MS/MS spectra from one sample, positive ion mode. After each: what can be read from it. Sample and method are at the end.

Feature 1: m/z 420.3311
88.1132 6
89.0607 2
121.1019 2 C9H13+
133.0857 3
135.1169 12 C10H15+
149.1325 2 C11H17+
151.0975 4 C6H15O4+
153.1269 3 C10H17O+
177.1121 2
191.1800 15 C14H23+
195.1223 36 C8H19O5+
209.1864 2
385.2968 4 C22H41O5+ (loss of H2O + NH3)
420.3316 100 C22H46NO6+ precursor
Call: Ion formula probably C22H46NO6+. tR 0.8 min.

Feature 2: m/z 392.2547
113.0600 2 C6H9O2+
149.0234 15 C8H5O3+
150.0264 5
167.0332 2 C8H7O4+
207.1131 4 C11H15N2O2+ (loss of C10H19NO2)
224.1385 5 C11H18N3O2+ (loss of C10H16O2)
279.1612 3
280.1606 2
308.1980 32 C16H26N3O3+ (loss of C5H8O)
333.2627 2
351.1576 4
374.2468 29
376.2634 4
392.2560 100 C21H34N3O4+ precursor
Call: Ion C21H34N3O4+, likely [M+H]+ of C21H33N3O4; structure open. Likely class: Benzene and substituted derivatives. tR 0.9 min.
Structure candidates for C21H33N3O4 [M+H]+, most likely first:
CC(C)(C)C(=O)Nc1cc(NC(=O)C(C)(C)C)c(O)c(NC(=O)C(C)(C)C)c1 (in silico), p=0.12
other, p=0.88

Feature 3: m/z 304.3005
58.0680 2
91.0553 10 C7H7+
212.2376 16 C14H30N+ (loss of C7H8)
304.3008 100 C21H38N+ precursor
Call: [M]+ of C21H38N: Benzododecinium, CCCCCCCCCCCC[N+](C)(C)Cc1ccccc1, or an isomer much like it. tR 0.9 min.
Structure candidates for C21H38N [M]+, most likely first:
Benzododecinium, CCCCCCCCCCCC[N+](C)(C)Cc1ccccc1, p=0.95
other, p=0.05

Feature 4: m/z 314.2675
91.0551 14 C7H7+
92.0585 7
109.1025 7
123.1174 6 C9H15+ (loss of C9H21NO3)
149.0239 13
150.0279 9
203.1800 7 C15H23+ (loss of C3H13NO3)
233.2256 9 C17H29+ (loss of CH7NO3)
243.2109 6 C18H27+ (loss of H9NO3)
251.2370 8 C17H31O+ (loss of CH5NO2)
261.2248 12
279.2334 84 C18H31O2+ (loss of H2O + NH3)
297.2431 100 C18H33O3+ (loss of NH3)
314.2667 38 C18H36NO3+ precursor
Call: Ion C18H36NO3+, likely [M+NH4]+ of C18H32O3; structure open. tR 0.9 min.

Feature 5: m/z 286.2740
69.0722 4
95.0875 4
109.1014 6 C8H13+ (loss of C9H23NO2)
121.1020 3
123.1175 10 C9H15+ (loss of C8H21NO2)
135.1177 3
137.1324 8 C10H17+ (loss of C7H19NO2)
149.1325 5 C11H17+ (loss of C6H19NO2)
163.1485 4
191.1777 8
233.2260 12 C17H29+ (loss of 2 H2O + NH3)
251.2017 5
268.3018 4
269.2476 100 C17H33O2+ (loss of NH3)
Call: Composition C17H36NO2+; not identified further. tR 1.1 min.

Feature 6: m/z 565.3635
149.0763 15
261.1229 12 C14H17N2O3+
358.2663 3
435.3080 100
505.2863 3
505.3027 3
547.3483 33
565.3702 79 C31H53N2O5S+ precursor
Call: Ion C31H53N2O5S+, likely [M+H]+ of C31H52N2O5S; structure open. tR 2.6 min.

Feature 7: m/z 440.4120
88.1139 4
123.1187 3
151.1429 4
180.9800 5
256.2999 7 C17H38N+ (loss of C10H16O3)
381.1218 3
387.3609 5 C27H47O+ (loss of 2 H2O + NH3)
405.3723 46 C27H49O2+ (loss of H2O + NH3)
422.3930 7
423.2492 4
423.2808 5
423.3815 93 C27H51O3+ (loss of NH3)
440.4083 100 C27H54NO3+ precursor
Call: Composition C27H54NO3+; not identified further. tR 3.0 min.

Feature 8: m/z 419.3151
57.0736 3
71.0874 13
85.1016 8 C6H13+
127.1484 11 C9H19+
149.0234 64 C8H5O3+
167.0322 3
275.1636 17 C17H23O3+ (loss of C9H20O)
293.1735 10 C17H25O4+ (loss of C9H18)
401.3565 4
419.3123 100 C26H43O4+ precursor
Call: Tentative: Bis(3,5,5-trimethylhexyl) phthalate (C26H42O4, [M+H]+), CC(CCOC(=O)c1ccccc1C(=O)OCCC(C)CC(C)(C)C)CC(C)(C)C, or a close isomer. tR 4.8 min.

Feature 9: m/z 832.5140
361.2746 5 C23H37O3+
413.2615 7
413.2752 4
414.2681 5
414.2823 3
441.3011 5 C28H41O4+
442.2942 5
647.5059 96
814.5601 4
832.5150 100 C46H75NO10P+ precursor
Call: Level 3: PS 40:8 | C46H74NO10P | [M+H]+. tR 4.9 min.

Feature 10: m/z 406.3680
125.0576 8
138.0947 2
282.3169 48 C19H40N+ (loss of C7H8O2)
318.2865 1
346.3293 2
371.2302 2
406.3675 100 C26H48NO2+ precursor
Call: Composition C26H48NO2+; not identified further. tR 5.0 min.

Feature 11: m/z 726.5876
184.0711 7
250.2457 3
262.2529 27 C18H32N+
280.2632 5 C18H34NO+
335.1316 6
336.1233 6
448.3742 3
528.5142 7 C36H66NO+ (loss of C6H14O7)
546.5221 36 C36H68NO2+ (loss of C6H12O6)
564.5480 7
708.5756 100 C42H78NO7+ (loss of H2O)
726.5852 82 C42H80NO8+ precursor
Call: Composition C42H80NO8+; not identified further. Likely class: Sphingolipids. tR 5.2 min.

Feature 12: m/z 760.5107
184.0720 9
575.5035 100 C37H67O4+ (loss of C3H8NO6P)
702.5616 7
760.5207 71 C40H75NO10P+ precursor
Call: Composition C40H75NO10P+; not identified further. tR 5.3 min.

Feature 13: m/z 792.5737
184.0737 32 C5H15NO4P+
312.3672 15
337.2753 9 C21H37O3+
339.2895 100 C21H39O3+
341.2996 8
385.2769 7
603.5223 11
603.5513 6
607.5571 12
730.5339 8 C40H77NO8P+ (loss of C2H6O2)
734.5526 12
734.5827 6
757.5256 9
775.5444 32 C42H80O10P+ (loss of NH3)
Call: Composition C42H83NO10P+; not identified further. Likely class: Glycerophospholipids. tR 5.7 min.

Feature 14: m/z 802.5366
219.1748 2 C15H23O+
220.1749 1
597.4907 1
613.5214 1 C40H69O4+ (loss of C4H9NNaO4P)
619.4705 13
715.4531 1
743.4606 13 C41H69NaO8P+ (loss of C3H9N)
785.5224 1
785.5474 1
802.5397 100 C44H78NNaO8P+ precursor
Call: [M+Na]+ of PC 36:5, C44H78NO8P. tR 5.7 min.

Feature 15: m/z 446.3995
100.0736 1
185.1206 1
280.2943 1
282.3156 9 C19H40N+ (loss of C10H12O2)
296.3247 2
308.3265 1
324.3251 11 C21H42NO+ (loss of C8H10O)
411.3529 1
428.3866 22 C29H50NO+ (loss of H2O)
429.3854 2
446.3995 100 C29H52NO2+ precursor
Call: Composition C29H52NO2+; not identified further. tR 5.8 min.

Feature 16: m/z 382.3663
57.0742 1
71.0853 1 C5H11+
71.0929 1
74.0640 1
280.9319 1
282.3146 15 C19H40N+ (loss of C5H8O2)
296.3353 9
298.3060 1
308.3424 1
322.3529 4
326.3400 3 C21H44NO+ (loss of C3H4O)
340.3588 16 C22H46NO+ (loss of C2H2O)
364.3618 1
382.3672 100 C24H48NO2+ precursor
Call: Composition C24H48NO2+; not identified further. tR 6.1 min.

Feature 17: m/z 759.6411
125.0001 8 C2H6O4P+
184.0730 100 C5H15NO4P+
185.0756 41
757.1458 11
Call: [M+H]+ of SM 38:1;O2, C43H87N2O6P. tR 6.3 min.

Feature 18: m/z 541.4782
211.2058 4 C14H27O+
239.2502 4
285.2425 35 C17H33O3+
313.2716 48
313.2920 12
523.4749 100 C33H63O4+ (loss of H2O)
524.4543 6
Call: Ion C33H65O5+, likely [M+H]+ of C33H64O5; structure open. tR 6.4 min.

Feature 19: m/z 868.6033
184.0721 4
683.5942 56 C45H79O4+ (loss of C3H8NO6P)
727.5632 72 C42H80O7P+ (loss of C6H7NO3)
810.5978 39 C46H85NO8P+ (loss of C2H2O2)
868.5914 100
Call: Lipid: PS 42:4 (C48H86NO10P, [M+H]+). tR 6.8 min.

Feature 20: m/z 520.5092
236.2345 3
252.2710 7
264.2678 77 C18H34N+
282.2763 11
490.5007 7 C33H64NO+ (loss of CH2O)
502.4955 11 C34H64NO+ (loss of H2O)
520.5090 100 C34H66NO2+ precursor
Call: Composition C34H66NO2+; not identified further. tR 6.9 min.

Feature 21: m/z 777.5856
294.3164 3
307.2975 3
308.3023 3
385.2740 79
386.2776 100 C23H39NaO3+•
392.2933 44 C24H40O4+•
393.2941 39
508.2891 4
509.2867 7
636.5418 45
759.5538 6
Call: Composition C44H82NaO9+; not identified further. This ion alone may not settle the call. tR 7.2 min.

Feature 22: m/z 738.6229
252.2686 2 C17H34N+
264.2688 22 C18H34N+
282.2787 2 C18H36NO+
312.3269 1
546.5623 2 C37H72NO+ (loss of C7H12O6)
558.5596 11 C38H72NO+ (loss of C6H12O6)
560.5748 3 C38H74NO+ (loss of C6H10O6)
576.5714 6 C38H74NO2+ (loss of C6H10O5)
736.2718 1
738.6216 100 C44H84NO7+ precursor
Call: Composition C44H84NO7+; not identified further. tR 7.3 min.

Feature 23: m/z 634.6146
252.2685 5 C17H34N+
264.2679 22 C18H34N+
282.2747 2
370.3651 2
604.5987 6
604.6266 1
616.5996 22 C41H78NO2+ (loss of H2O)
617.4285 2
632.6017 1
634.6124 100 C41H80NO3+ precursor
Call: Composition C41H80NO3+; not identified further. tR 8.0 min.

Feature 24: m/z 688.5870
213.1587 14
287.2384 23 C20H31O+
298.3515 23
313.2500 40
341.3050 63 C21H41O3+
361.2726 25 C23H37O3+
367.3187 100 C23H43O3+
387.2896 37 C25H39O3+
392.2821 16 C23H38NO4+
410.4402 17
653.5464 60 C43H73O4+ (loss of H2O + NH3)
653.5701 44 C43H75NO3+•
671.5546 69
671.5849 52 C43H77NO4+•
Call: Composition C43H78NO5+; not identified further. Likely class: Glycerolipids. tR 8.2 min.

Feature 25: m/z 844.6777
125.0006 1 C2H6O4P+
184.0732 16 C5H15NO4P+
580.4314 1 C30H63NO7P+
841.9786 3
844.6736 100 C48H95NO8P+ precursor
Call: Ion C48H95NO8P+, likely [M+H]+ of C48H94NO8P; structure open. Likely class: Glycerophospholipids. tR 8.4 min.

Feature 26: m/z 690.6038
203.1768 2
217.1947 2
297.2583 5 C22H33+
315.2676 11 C22H35O+
341.3039 43 C21H41O3+
389.3039 26 C25H41O3+
575.5051 2
655.5590 41
672.6429 2
673.5737 55 C43H77O5+ (loss of NH3)
690.5992 100 C43H80NO5+ precursor
Call: Ion C43H80NO5+, likely [M+NH4]+ of C43H76O5; structure open. Likely class: Glycerolipids. tR 8.4 min.

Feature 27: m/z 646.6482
252.2708 10
264.2686 100 C18H34N+
265.2738 4
278.2833 6 C19H36N+
282.2791 14 C18H36NO+
361.2768 6
368.4259 10 C25H54N+
616.6324 7
628.6149 27 C43H80O2+•
644.5421 4
Call: Composition C43H84NO2+; not identified further. tR 8.6 min.

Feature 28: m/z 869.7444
184.0732 15 C5H15NO4P+
207.9969 1
662.6205 1
684.5950 2
686.6139 1
728.6388 1
764.7091 1
809.5981 1
810.6039 4
821.6045 1
851.7399 2 C51H100N2O5P+ (loss of H2O)
858.6898 4
869.7373 100 C51H102N2O6P+ precursor
Call: Level 3: SM 46:2;O2 | C51H101N2O6P | [M+H]+. tR 8.7 min.

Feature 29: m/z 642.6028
313.2765 11 C22H35N+•
341.3062 26 C21H41O3+
369.3348 12 C23H45O3+
607.5661 100 C39H75O4+ (loss of H2O + NH3)
625.5781 3
642.6002 35 C39H80NO5+ precursor
Call: Fragments are those of a diacylglycerol. Mass fits DG 36:0, C39H76O5, as [M+NH4]+. tR 8.8 min.

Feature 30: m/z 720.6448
184.0757 8
337.2735 14 C21H37O3+
339.2871 26
341.3035 4 C21H41O3+
347.3382 5
419.3479 4
421.3687 27 C27H49O3+
423.3838 20 C27H51O3+
579.5343 10 C37H71O4+ (loss of C8H15NO)
605.5528 71 C39H73O4+ (loss of C6H13NO)
685.6104 94 C45H81O4+ (loss of H2O + NH3)
703.5316 5
703.6268 30 C45H83O5+ (loss of NH3)
720.6505 100 C45H86NO5+ precursor
Call: [M+NH4]+ of DG 42:3, C45H82O5 (rule-based lipid annotation). tR 9.0 min.

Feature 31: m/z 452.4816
280.3004 7 C19H38N+ (loss of C11H24O)
284.3280 6
298.3094 78 C19H40NO+ (loss of C11H22)
300.3301 8
326.3412 3 C21H44NO+ (loss of C9H18)
328.3590 67 C21H46NO+ (loss of C9H16)
392.1014 2
435.3179 3
452.4818 100 C30H62NO+ precursor
Call: Composition C30H62NO+; not identified further. tR 9.8 min.

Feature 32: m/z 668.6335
369.3522 100 C27H45+
650.6526 4
668.6288 28 C45H82NO2+ precursor
Call: [M+NH4]+ of CE 18:1, C45H78O2 (rule-based lipid annotation). The chain is known only by its carbons and double bonds. tR 11.0 min.

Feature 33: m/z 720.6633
369.3513 100 C27H45+
579.5217 4
595.6844 3
605.5504 28 C42H71NO+•
720.6645 42 C49H86NO2+ precursor
Call: Composition C49H86NO2+; not identified further. tR 11.1 min.

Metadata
Organism: Mus musculus
Treatment: control diet
Time: 24 weeks of age
Strain: C57BL/6
Material: dorsal root ganglia
Dataset: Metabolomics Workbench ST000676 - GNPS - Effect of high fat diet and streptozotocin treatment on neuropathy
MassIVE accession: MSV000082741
